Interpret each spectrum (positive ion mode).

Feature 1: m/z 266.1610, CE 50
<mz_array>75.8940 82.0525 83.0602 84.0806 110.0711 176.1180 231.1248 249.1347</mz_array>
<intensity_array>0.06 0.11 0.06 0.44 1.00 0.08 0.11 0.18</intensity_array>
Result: Fragment formulas: 249.1347 C12H17N4O2+, 176.1180 C10H14N3+, 110.0711 C5H8N3+, 84.0806 C5H10N+, 83.0602 C4H7N2+. Composition C12H20N5O2+; not identified further. Class: Carboxylic acids and derivatives. tR 16.9 min.

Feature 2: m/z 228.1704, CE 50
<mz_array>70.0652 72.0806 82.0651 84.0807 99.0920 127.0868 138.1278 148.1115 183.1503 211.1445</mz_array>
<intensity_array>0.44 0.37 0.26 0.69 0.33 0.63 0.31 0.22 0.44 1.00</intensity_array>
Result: Peaks explained: 211.1445 C11H19N2O2+, 127.0868 C6H11N2O+, 84.0807 C5H10N+. Composition C11H22N3O2+; not identified further. tR 17.0 min.

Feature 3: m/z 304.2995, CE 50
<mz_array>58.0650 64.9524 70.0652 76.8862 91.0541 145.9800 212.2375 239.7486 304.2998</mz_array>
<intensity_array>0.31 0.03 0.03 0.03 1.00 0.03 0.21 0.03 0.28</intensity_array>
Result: Fragments: 212.2375 C14H30N+, 91.0541 C7H7+, 58.0650 C3H8N+. Composition C21H38N+; not identified further. Class: Benzene and substituted derivatives. tR 17.0 min.

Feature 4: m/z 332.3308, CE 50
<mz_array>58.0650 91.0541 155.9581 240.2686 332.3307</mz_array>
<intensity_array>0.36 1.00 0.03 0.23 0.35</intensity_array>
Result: Assigned ions: 91.0541 C7H7+, 58.0650 C3H8N+. [M]+ of C23H42N: Benzyl-dimethyl-tetradecylammonium, CCCCCCCCCCCCCC[N+](C)(C)Cc1ccccc1, or an isomer much like it. tR 16.9 min.
Possible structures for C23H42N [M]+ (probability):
- Benzyl-dimethyl-tetradecylammonium, CCCCCCCCCCCCCC[N+](C)(C)Cc1ccccc1 0.96
- none of these 0.04

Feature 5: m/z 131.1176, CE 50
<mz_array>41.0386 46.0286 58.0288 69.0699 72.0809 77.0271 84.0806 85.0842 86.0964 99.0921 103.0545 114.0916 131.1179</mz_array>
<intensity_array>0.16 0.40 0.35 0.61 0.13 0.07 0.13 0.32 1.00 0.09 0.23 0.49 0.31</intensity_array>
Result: Fragment formulas: 86.0964 C5H12N+, 69.0699 C5H9+. Likely formula C6H14N2O ([M+H]+, ion C6H15N2O+). Class: Carboxylic acids and derivatives. tR 17.0 min.
Possible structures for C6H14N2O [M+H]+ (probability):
- N-(5-aminopentyl)formamide, NCCCCCNC=O 0.45
- none of these 0.55

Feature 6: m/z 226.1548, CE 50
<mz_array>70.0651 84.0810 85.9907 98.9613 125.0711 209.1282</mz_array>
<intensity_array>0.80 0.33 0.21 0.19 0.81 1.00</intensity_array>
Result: Assigned ions: 209.1282 C11H17N2O2+, 125.0711 C6H9N2O+, 84.0810 C5H10N+, 70.0651 C4H8N+. Likely formula C11H19N3O2 ([M+H]+, ion C11H20N3O2+). Class: Carboxylic acids and derivatives. tR 17.0 min.
Possible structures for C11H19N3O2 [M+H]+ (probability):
- NCCCCC1NC(=O)C2CCCN2C1=O 0.30
- none of these 0.70

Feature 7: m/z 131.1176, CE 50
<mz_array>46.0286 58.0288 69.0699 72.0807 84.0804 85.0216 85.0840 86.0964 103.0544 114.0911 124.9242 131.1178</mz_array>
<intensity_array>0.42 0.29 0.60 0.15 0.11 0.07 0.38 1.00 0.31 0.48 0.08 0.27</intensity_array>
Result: Main product ions: 86.0964 C5H12N+, 69.0699 C5H9+. Likely formula C6H14N2O ([M+H]+, ion C6H15N2O+). Class: Carboxylic acids and derivatives. tR 16.9 min.
Possible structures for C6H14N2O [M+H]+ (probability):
- N-(5-aminopentyl)formamide, NCCCCCNC=O 0.45
- none of these 0.55

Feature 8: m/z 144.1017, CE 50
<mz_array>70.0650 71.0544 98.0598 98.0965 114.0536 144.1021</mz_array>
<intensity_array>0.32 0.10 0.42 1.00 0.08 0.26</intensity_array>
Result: Main product ions: 98.0965 C6H12N+, 98.0598 C5H8NO+, 70.0650 C4H8N+. Composition C7H14NO2+; not identified further. Class: Carboxylic acids and derivatives. tR 16.9 min.

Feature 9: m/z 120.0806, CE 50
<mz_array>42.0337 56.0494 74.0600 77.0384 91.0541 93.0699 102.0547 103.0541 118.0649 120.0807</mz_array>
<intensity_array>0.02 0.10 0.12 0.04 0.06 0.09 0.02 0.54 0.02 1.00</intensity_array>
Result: Main product ions: 103.0541 C8H7+, 93.0699 C7H9+, 91.0541 C7H7+, 77.0384 C6H5+, 56.0494 C3H6N+. Composition C8H10N+; not identified further. May be an in-source fragment. tR 16.9 min.

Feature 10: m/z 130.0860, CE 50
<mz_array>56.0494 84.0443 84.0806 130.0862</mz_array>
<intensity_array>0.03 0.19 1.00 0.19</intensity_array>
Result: Fragment formulas: 84.0806 C5H10N+, 84.0443 C4H6NO+. Composition C6H12NO2+; not identified further. Class: Carboxylic acids and derivatives. tR 17.0 min.

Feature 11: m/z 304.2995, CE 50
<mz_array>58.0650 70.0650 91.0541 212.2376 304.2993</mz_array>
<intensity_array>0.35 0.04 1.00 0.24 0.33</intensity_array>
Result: Peaks explained: 91.0541 C7H7+, 58.0650 C3H8N+. [M]+ of C21H38N: Benzododecinium, CCCCCCCCCCCC[N+](C)(C)Cc1ccccc1, or an isomer much like it. Class: Benzene and substituted derivatives. tR 16.9 min.
Possible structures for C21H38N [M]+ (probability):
- Benzododecinium, CCCCCCCCCCCC[N+](C)(C)Cc1ccccc1 0.97
- none of these 0.03

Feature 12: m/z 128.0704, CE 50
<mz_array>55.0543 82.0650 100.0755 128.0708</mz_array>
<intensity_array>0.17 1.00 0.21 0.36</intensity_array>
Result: Peaks explained: 100.0755 C5H10NO+, 82.0650 C5H8N+, 55.0543 C4H7+. Composition C6H10NO2+; not identified further. tR 17.0 min.
Possible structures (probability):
- O=C(O)C1=NCCCC1 as [M+H]+ 0.31
- Isoguvacine, O=C(O)C1=CCNCC1 as [M+H]+ 0.07
- O=C(O)C1CCC(O)CN1 as [M+H-H2O]+ 0.04
- 4-Methylene-proline, C=C1CNC(C(=O)O)C1 as [M+H]+ 0.04
- none of these 0.54

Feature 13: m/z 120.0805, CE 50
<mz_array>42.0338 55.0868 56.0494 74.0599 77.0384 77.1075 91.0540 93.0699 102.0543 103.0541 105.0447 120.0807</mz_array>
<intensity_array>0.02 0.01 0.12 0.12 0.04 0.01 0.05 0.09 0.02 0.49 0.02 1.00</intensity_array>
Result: Fragments: 103.0541 C8H7+, 93.0699 C7H9+, 91.0540 C7H7+, 56.0494 C3H6N+. Composition C8H10N+; not identified further. May be an in-source fragment. tR 17.0 min.

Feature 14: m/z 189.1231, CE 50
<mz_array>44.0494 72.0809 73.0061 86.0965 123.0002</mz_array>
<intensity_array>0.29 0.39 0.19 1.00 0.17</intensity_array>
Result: Peaks explained: 86.0965 C5H12N+, 72.0809 C4H10N+, 44.0494 C2H6N+. Likely formula C8H16N2O3 ([M+H]+, ion C8H17N2O3+). Class: Carboxylic acids and derivatives. tR 17.0 min.
Possible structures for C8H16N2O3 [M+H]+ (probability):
- Gly-Ile, CCC(C)C(NC(=O)CN)C(=O)O 0.24
- none of these 0.76

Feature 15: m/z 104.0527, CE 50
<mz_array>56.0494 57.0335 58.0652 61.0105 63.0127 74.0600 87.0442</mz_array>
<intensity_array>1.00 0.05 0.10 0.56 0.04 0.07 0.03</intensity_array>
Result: Fragments: 61.0105 C2H5S+, 58.0652 C3H8N+, 56.0494 C3H6N+. Composition C4H10NS+; not identified further. May be an in-source fragment. tR 16.9 min.

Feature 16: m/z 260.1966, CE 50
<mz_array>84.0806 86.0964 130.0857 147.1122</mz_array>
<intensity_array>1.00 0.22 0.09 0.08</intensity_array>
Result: Peaks explained: 86.0964 C5H12N+, 84.0806 C5H10N+. Likely formula C12H25N3O3 ([M+H]+, ion C12H26N3O3+). tR 17.0 min.

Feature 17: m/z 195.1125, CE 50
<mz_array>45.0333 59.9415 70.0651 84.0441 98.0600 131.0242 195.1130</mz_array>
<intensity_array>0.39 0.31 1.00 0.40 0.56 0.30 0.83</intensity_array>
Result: Fragments: 98.0600 C5H8NO+, 84.0441 C4H6NO+, 70.0651 C4H8N+, 45.0333 C2H5O+. Composition C10H15N2O2+; not identified further. tR 17.0 min.

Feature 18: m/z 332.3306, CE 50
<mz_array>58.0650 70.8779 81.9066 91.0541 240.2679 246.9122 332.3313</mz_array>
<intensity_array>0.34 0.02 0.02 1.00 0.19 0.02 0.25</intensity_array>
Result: Assigned ions: 91.0541 C7H7+, 58.0650 C3H8N+. Composition C23H42N+; not identified further. Class: Benzene and substituted derivatives. tR 17.0 min.

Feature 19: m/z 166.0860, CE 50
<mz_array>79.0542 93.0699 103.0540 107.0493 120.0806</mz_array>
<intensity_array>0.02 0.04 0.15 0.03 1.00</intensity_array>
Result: Losses: CH2O2 (formic acid (or H2O + CO)) to 120.0806. Characteristic ions: 120.0806 phenylalanine immonium. Level 2: Phenylalanine | C9H11NO2 | [M+H]+ | NC(Cc1ccccc1)C(=O)O. tR 16.9 min.

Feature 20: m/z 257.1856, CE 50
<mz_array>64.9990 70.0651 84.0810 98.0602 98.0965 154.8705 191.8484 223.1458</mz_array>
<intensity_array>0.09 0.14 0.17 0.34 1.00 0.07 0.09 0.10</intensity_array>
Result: Main product ions: 98.0965 C6H12N+, 98.0602 C5H8NO+, 84.0810 C5H10N+. Composition C13H25N2O3+; not identified further. tR 16.9 min.

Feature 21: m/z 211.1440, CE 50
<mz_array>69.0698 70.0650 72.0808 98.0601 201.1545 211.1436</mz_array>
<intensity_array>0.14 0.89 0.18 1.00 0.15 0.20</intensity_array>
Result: Peaks explained: 98.0601 C5H8NO+, 70.0650 C4H8N+. Composition C11H19N2O2+; not identified further. tR 17.0 min.

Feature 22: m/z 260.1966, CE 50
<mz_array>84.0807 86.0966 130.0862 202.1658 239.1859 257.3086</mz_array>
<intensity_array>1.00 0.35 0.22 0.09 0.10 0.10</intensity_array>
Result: Peaks explained: 130.0862 C6H12NO2+, 86.0966 C5H12N+, 84.0807 C5H10N+. Likely formula C12H25N3O3 ([M+H]+, ion C12H26N3O3+). Class: Carboxylic acids and derivatives. tR 16.9 min.
Possible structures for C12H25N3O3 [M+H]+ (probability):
- leucyllysine, CC(C)CC(N)C(=O)NC(CCCCN)C(=O)O 0.10
- 2-amino-6-[(2-amino-4-methylpentanoyl)amino]hexanoic acid, CC(C)CC(N)C(=O)NCCCCC(N)C(=O)O 0.05
- none of these 0.85

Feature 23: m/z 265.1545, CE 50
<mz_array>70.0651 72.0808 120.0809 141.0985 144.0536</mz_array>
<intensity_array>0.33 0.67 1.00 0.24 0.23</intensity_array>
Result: Peaks explained: 120.0809 C8H10N+, 72.0808 C4H10N+. Likely formula C14H20N2O3 ([M+H]+, ion C14H21N2O3+). Class: Carboxylic acids and derivatives. tR 16.9 min.
Possible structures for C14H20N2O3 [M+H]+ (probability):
- Valylphenylalanine, CC(C)C(N)C(=O)NC(Cc1ccccc1)C(=O)O 0.15
- none of these 0.85

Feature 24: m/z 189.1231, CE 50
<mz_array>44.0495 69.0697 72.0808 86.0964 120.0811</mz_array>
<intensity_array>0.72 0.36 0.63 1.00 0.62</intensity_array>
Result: Peaks explained: 86.0964 C5H12N+, 72.0808 C4H10N+, 69.0697 C5H9+, 44.0495 C2H6N+. Likely formula C8H16N2O3 ([M+H]+, ion C8H17N2O3+). Class: Carboxylic acids and derivatives. tR 16.9 min.

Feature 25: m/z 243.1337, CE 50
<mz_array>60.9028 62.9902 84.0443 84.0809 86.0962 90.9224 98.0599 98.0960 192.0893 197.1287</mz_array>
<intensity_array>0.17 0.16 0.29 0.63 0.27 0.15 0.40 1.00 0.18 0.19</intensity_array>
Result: Best ion formula, uncertain: C11H19N2O4+. tR 17.0 min.

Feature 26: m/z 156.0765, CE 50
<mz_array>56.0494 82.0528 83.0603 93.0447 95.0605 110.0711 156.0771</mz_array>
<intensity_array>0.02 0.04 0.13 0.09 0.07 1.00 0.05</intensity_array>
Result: Losses: CH2O2 (formic acid (or H2O + CO)) to 110.0711. Marker ions: 110.0711 histidine immonium. [M+H]+, C6H9N3O2, NC(Cc1cnc[nH]1)C(=O)O, histidine [level 2]. tR 16.9 min.

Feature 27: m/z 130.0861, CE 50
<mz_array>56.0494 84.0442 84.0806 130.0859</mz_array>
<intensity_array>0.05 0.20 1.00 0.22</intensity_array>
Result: Assigned ions: 84.0806 C5H10N+, 84.0442 C4H6NO+, 56.0494 C3H6N+. Likely formula C6H11NO2 ([M+H]+, ion C6H12NO2+). Class: Carboxylic acids and derivatives. tR 16.9 min.
Possible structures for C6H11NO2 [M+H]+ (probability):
- Pipecolic acid, O=C(O)C1CCCCN1 0.35
- none of these 0.65

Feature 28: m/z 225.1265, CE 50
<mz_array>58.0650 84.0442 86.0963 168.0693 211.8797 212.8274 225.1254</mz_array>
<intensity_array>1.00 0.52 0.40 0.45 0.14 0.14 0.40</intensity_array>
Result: Fragments: 168.0693 C5H14NO3S+, 86.0963 C5H12N+, 84.0442 C4H6NO+, 58.0650 C3H8N+. Composition C8H21N2O3S+; not identified further. Class: Organic sulfonic acids and derivatives. tR 16.9 min.
Possible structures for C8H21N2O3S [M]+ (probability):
- 3-aminopropyl-dimethyl-(3-sulfopropyl)azanium, C[N+](C)(CCCN)CCCS(=O)(=O)O 0.30
- none of these 0.70

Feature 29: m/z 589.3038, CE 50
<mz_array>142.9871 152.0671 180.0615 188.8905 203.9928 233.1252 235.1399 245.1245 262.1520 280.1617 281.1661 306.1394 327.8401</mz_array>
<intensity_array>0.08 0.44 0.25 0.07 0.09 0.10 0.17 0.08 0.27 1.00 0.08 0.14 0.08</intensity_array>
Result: No annotation. tR 17.0 min.

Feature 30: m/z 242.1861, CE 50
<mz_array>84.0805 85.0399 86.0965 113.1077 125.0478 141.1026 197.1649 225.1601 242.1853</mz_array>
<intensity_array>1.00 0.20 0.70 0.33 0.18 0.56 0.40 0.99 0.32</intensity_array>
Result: Assigned ions: 225.1601 C12H21N2O2+, 84.0805 C5H10N+. Likely formula C12H23N3O2 ([M+H]+, ion C12H24N3O2+). tR 16.9 min.
Possible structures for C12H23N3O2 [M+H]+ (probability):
- 3-(4-aminobutyl)-6-(2-methylpropyl)piperazine-2,5-dione, CC(C)CC1NC(=O)C(CCCCN)NC1=O 0.34
- 3-(4-aminobutyl)-6-[(2S)-butan-2-yl]piperazine-2,5-dione, CCC(C)C1NC(=O)C(CCCCN)NC1=O (in silico) 0.12
- none of these 0.54

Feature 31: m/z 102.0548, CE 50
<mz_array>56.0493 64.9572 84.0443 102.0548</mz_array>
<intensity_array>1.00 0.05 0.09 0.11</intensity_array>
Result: Main product ions: 84.0443 C4H6NO+, 56.0493 C3H6N+. Composition C4H8NO2+; not identified further. May be an in-source fragment. tR 16.9 min.

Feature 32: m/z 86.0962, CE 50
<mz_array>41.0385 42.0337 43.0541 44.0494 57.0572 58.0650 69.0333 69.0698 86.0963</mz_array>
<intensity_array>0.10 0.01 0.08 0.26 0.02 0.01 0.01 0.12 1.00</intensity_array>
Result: Peaks explained: 69.0698 C5H9+, 44.0494 C2H6N+, 41.0385 C3H5+. Composition C5H12N+; not identified further. May be an in-source fragment. tR 17.0 min.

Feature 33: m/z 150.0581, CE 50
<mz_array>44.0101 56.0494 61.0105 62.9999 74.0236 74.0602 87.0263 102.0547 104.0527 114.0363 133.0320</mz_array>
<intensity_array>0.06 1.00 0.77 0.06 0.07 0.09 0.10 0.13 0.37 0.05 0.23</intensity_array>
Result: [M+H]+ of Methionine (C5H11NO2S); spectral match. OC(=O)C(N)CCSC. Belongs to Carboxylic acids and derivatives. tR 17.0 min.

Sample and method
Instrument: Thermo Orbitrap Exploris 240
Run type: pooled QC
Sample metadata: material: Bacterial cells
Study: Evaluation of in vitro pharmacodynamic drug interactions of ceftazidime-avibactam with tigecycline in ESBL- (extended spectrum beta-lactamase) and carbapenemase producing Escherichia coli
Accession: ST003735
